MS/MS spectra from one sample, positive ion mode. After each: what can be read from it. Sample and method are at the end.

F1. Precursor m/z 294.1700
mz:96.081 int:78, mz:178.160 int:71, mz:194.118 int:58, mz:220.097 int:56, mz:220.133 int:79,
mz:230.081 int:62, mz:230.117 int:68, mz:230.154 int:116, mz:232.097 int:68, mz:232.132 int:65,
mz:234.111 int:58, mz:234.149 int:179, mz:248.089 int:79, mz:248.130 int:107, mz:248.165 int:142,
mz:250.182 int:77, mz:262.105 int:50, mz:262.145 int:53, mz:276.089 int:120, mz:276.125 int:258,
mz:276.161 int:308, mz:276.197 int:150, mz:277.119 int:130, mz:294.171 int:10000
Ion formula C16H24NO4+; adduct and structure open. RT 39 s.

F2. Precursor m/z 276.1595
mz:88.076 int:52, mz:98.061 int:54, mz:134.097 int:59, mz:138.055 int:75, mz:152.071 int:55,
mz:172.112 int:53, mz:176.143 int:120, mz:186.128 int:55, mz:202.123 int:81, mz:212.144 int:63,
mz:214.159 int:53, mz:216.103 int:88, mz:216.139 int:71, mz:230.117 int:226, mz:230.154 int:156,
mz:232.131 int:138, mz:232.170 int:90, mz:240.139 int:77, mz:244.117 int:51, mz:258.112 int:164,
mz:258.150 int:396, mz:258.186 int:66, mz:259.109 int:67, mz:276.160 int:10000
Ion formula C16H22NO3+; adduct and structure open. RT 41 s.
Candidates for C16H21NO3 [M+H]+, with the chance of each: Annotine, CC12CC34C5CCCN3CC=CC4(O)C1CC5OC2=O: 11%; O=C1CC2=C(CCCN3CCC4=CCC(O)CC423)CO1: 4%; Annotinine, CC1CC23C4CCCN2CC2OC2C13C1CC4OC1=O: 3%; something else: 82%

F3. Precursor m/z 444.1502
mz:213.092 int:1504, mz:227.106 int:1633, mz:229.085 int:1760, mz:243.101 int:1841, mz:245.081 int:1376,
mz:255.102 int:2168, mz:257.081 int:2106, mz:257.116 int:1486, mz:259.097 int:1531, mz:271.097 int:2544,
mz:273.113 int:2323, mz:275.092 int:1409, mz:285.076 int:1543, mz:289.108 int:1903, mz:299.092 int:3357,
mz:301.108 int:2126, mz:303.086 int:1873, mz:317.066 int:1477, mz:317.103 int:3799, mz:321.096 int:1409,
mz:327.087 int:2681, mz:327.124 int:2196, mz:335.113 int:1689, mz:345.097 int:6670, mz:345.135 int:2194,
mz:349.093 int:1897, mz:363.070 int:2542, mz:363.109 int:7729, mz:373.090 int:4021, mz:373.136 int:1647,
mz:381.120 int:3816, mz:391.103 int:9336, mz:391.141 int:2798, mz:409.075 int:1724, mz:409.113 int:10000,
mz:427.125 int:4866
Fragments: 409.113 C19H21O10+, 391.103 C19H19O9+, 363.109 C18H19O8+. Ion C19H26NO11+, likely [M+NH4]+ of C19H22O11; structure open. RT 41 s.

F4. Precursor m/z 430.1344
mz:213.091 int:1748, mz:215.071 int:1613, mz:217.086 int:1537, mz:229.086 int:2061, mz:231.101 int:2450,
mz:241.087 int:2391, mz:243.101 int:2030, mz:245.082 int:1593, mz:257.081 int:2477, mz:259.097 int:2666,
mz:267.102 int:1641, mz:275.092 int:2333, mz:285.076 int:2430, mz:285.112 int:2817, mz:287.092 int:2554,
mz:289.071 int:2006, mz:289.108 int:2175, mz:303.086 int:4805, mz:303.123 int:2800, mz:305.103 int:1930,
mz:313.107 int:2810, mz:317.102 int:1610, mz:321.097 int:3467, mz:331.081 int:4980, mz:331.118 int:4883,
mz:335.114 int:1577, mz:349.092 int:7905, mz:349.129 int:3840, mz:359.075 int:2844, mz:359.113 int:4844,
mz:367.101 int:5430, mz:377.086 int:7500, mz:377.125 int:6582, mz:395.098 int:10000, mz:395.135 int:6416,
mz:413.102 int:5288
Ion C18H24NO11+, likely [M+NH4]+ of C18H20O11; structure open. RT 42 s.

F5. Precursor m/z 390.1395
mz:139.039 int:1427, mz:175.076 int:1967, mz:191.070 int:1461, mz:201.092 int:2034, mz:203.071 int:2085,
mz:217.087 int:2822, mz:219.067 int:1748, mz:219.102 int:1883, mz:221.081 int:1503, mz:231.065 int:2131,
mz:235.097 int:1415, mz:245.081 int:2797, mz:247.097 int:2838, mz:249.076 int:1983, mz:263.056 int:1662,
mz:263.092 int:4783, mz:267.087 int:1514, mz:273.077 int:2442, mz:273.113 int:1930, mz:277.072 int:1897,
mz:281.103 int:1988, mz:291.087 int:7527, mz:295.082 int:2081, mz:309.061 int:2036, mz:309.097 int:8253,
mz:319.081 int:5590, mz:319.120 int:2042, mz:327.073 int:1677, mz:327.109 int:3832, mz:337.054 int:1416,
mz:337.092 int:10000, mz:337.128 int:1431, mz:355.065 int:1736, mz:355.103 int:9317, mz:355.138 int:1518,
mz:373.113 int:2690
Ion C16H24NO10+, likely [M+NH4]+ of C16H20O10; structure open. RT 43 s.

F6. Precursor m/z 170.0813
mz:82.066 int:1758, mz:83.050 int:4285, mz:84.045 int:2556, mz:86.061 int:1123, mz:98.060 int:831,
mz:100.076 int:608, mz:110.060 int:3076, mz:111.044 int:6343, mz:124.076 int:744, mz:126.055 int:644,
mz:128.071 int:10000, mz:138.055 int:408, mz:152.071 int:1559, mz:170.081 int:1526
Peaks explained: 128.071 C6H10NO2+, 111.044 C6H7O2+, 83.050 C5H7O+. Ion formula C8H12NO3+; adduct and structure open. RT 45 s.

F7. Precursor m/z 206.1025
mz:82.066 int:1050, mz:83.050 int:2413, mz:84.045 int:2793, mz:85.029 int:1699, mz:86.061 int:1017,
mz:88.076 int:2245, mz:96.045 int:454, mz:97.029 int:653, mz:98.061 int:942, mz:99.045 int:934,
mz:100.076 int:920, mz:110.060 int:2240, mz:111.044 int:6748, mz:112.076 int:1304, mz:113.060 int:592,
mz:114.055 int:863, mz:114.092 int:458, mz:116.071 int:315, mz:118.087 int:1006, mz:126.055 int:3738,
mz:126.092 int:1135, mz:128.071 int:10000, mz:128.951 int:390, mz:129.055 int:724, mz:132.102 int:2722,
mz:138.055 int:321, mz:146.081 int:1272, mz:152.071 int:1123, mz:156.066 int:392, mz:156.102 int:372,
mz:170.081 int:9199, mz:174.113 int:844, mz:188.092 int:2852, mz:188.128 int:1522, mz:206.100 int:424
Ion C8H16NO5+, likely [M+H]+ of C8H15NO5; structure open. RT 46 s.

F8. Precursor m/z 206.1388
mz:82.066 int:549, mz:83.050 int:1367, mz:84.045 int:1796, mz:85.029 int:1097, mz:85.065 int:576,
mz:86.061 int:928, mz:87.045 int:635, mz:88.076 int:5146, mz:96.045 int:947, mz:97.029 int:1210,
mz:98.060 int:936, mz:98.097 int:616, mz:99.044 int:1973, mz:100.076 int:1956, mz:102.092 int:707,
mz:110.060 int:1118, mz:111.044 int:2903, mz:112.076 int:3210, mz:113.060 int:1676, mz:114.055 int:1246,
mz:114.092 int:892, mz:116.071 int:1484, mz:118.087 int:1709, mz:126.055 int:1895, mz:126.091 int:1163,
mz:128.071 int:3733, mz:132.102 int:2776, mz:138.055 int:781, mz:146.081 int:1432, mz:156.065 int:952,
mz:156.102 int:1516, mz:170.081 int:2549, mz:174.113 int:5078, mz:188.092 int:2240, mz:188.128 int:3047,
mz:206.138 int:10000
Ion formula C9H20NO4+; adduct and structure open. RT 51 s.

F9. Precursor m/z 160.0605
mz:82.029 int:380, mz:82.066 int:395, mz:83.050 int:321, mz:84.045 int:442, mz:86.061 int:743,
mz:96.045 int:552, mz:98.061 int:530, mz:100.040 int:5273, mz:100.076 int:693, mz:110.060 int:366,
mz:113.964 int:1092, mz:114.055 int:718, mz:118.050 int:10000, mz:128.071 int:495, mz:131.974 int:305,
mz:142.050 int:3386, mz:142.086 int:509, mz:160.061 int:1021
Ion formula C6H10NO4+; adduct and structure open. RT 51 s.

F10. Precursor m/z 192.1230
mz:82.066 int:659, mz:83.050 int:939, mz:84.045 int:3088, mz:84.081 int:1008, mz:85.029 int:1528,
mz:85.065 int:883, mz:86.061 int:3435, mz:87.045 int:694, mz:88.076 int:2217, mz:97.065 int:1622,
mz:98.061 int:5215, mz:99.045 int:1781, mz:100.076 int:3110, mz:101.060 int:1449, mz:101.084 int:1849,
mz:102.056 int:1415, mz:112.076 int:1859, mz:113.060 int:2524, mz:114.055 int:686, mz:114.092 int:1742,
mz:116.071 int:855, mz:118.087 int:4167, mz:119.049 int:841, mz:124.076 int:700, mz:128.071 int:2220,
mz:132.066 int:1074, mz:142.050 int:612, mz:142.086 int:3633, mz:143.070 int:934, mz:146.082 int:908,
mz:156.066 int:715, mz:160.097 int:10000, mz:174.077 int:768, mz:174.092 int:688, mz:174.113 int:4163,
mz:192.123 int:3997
Ion C8H18NO4+, likely [M+H]+ of C8H17NO4; structure open. RT 52 s.

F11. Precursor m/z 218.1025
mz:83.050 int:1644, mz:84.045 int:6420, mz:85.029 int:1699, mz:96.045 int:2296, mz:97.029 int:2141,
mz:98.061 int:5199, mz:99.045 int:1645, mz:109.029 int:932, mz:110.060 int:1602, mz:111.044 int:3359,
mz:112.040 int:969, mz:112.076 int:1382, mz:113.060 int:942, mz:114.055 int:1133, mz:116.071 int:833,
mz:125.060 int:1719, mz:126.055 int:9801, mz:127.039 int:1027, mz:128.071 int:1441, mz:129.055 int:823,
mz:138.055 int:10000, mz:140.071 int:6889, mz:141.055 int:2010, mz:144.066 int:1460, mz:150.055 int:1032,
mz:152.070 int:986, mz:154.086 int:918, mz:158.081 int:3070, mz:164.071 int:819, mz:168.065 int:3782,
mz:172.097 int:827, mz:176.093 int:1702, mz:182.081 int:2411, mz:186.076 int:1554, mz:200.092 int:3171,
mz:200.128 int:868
Ion formula C9H16NO5+; adduct and structure open. RT 52 s.

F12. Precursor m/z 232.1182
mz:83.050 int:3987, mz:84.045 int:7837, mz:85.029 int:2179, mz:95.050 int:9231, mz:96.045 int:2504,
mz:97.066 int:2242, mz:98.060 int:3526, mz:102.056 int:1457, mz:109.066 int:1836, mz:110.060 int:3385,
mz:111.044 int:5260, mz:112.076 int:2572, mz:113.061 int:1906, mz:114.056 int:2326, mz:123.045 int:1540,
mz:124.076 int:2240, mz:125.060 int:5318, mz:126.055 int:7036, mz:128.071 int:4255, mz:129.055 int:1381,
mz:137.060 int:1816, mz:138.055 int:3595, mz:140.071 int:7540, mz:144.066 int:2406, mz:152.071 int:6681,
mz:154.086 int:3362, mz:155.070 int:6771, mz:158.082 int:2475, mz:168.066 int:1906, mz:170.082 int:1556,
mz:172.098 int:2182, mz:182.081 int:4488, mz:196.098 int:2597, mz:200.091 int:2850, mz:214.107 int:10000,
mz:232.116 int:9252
Ion formula C10H18NO5+; adduct and structure open. RT 53 s.

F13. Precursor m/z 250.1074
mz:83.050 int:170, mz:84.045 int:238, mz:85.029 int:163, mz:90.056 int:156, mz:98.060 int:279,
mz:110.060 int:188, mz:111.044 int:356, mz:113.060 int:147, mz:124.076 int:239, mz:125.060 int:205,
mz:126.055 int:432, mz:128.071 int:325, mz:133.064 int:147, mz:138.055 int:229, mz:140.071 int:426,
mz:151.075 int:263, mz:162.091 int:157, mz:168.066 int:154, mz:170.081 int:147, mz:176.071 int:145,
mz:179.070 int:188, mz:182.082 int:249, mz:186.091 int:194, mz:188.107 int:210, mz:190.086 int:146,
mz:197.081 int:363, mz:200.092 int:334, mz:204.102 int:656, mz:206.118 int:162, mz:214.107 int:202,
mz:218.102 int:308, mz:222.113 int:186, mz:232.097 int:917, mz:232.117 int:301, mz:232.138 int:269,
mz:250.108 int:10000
Ion formula C13H16NO4+; adduct and structure open. RT 57 s.

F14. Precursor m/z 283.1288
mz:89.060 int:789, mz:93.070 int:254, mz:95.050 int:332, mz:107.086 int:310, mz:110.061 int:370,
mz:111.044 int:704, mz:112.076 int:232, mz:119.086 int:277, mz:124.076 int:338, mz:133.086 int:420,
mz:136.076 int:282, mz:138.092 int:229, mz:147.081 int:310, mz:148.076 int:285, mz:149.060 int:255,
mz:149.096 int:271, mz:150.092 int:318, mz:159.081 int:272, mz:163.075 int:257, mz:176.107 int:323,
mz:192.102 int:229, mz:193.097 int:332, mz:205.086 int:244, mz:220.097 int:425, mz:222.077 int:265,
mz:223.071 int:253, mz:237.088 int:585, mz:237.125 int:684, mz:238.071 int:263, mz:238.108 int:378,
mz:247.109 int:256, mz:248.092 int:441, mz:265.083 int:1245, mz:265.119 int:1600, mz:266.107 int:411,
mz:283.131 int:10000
Ion formula C13H19N2O5+; adduct and structure open. RT 57 s.

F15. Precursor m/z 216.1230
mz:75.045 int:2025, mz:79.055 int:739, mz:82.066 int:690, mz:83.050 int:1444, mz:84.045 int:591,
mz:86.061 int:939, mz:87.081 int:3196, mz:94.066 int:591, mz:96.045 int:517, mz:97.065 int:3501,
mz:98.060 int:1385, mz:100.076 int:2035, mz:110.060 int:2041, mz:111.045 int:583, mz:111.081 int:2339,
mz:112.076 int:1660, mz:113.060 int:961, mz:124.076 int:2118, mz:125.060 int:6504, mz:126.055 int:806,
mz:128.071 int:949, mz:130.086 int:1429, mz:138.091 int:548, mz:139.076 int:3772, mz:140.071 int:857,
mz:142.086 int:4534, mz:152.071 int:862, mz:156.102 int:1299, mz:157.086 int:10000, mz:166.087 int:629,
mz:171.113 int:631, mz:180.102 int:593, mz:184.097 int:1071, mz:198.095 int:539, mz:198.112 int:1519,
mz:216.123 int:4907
Main product ions: 157.086 C8H13O3+, 125.060 C7H9O2+. Ion formula C10H18NO4+; adduct and structure open. RT 72 s.

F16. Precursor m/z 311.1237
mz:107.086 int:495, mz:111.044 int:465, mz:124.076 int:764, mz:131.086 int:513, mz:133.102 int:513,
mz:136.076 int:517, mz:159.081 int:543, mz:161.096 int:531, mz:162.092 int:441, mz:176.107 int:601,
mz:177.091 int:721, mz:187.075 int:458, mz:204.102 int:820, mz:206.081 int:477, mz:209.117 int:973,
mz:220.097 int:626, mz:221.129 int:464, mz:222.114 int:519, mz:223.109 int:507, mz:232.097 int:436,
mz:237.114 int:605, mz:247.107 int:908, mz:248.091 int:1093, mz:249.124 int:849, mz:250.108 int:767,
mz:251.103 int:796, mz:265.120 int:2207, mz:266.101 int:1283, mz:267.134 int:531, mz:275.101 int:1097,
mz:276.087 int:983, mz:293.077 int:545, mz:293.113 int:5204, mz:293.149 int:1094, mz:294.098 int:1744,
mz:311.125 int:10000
Fragments: 294.098 C14H16NO6+, 293.113 C14H17N2O5+, 265.120 C13H17N2O4+. Ion C14H19N2O6+, likely [M+H]+ of C14H18N2O6; structure open. RT 86 s.

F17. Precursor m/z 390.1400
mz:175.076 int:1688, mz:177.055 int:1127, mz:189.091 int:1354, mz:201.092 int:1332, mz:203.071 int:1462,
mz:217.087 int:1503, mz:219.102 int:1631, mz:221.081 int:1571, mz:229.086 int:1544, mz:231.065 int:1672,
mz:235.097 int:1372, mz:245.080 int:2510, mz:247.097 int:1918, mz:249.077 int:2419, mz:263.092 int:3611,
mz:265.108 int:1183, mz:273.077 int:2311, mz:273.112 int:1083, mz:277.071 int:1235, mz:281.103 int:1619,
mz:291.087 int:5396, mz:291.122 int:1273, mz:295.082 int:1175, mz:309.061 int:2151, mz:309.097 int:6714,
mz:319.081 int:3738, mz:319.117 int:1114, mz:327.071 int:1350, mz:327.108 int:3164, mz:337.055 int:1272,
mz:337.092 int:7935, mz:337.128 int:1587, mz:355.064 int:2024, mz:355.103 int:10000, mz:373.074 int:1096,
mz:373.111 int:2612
Fragments: 355.103 C16H19O9+, 337.092 C16H17O8+. Ion C16H24NO10+, likely [M+NH4]+ of C16H20O10; structure open. RT 92 s.

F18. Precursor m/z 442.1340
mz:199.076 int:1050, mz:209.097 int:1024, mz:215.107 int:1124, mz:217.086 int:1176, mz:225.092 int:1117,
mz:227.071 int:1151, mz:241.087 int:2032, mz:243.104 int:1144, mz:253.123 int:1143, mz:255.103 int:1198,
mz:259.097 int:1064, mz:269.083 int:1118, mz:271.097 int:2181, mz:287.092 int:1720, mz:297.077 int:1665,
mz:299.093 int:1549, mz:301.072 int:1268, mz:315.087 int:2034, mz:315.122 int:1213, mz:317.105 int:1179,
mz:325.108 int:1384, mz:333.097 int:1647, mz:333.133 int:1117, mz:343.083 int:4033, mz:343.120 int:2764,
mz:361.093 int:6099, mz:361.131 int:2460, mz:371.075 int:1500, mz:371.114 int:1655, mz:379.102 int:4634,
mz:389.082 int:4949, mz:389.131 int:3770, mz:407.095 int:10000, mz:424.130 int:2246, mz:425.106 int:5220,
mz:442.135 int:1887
No annotation. RT 99 s.

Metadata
Source given for the study: environmental samples
Instrument: Q Exactive
Preparation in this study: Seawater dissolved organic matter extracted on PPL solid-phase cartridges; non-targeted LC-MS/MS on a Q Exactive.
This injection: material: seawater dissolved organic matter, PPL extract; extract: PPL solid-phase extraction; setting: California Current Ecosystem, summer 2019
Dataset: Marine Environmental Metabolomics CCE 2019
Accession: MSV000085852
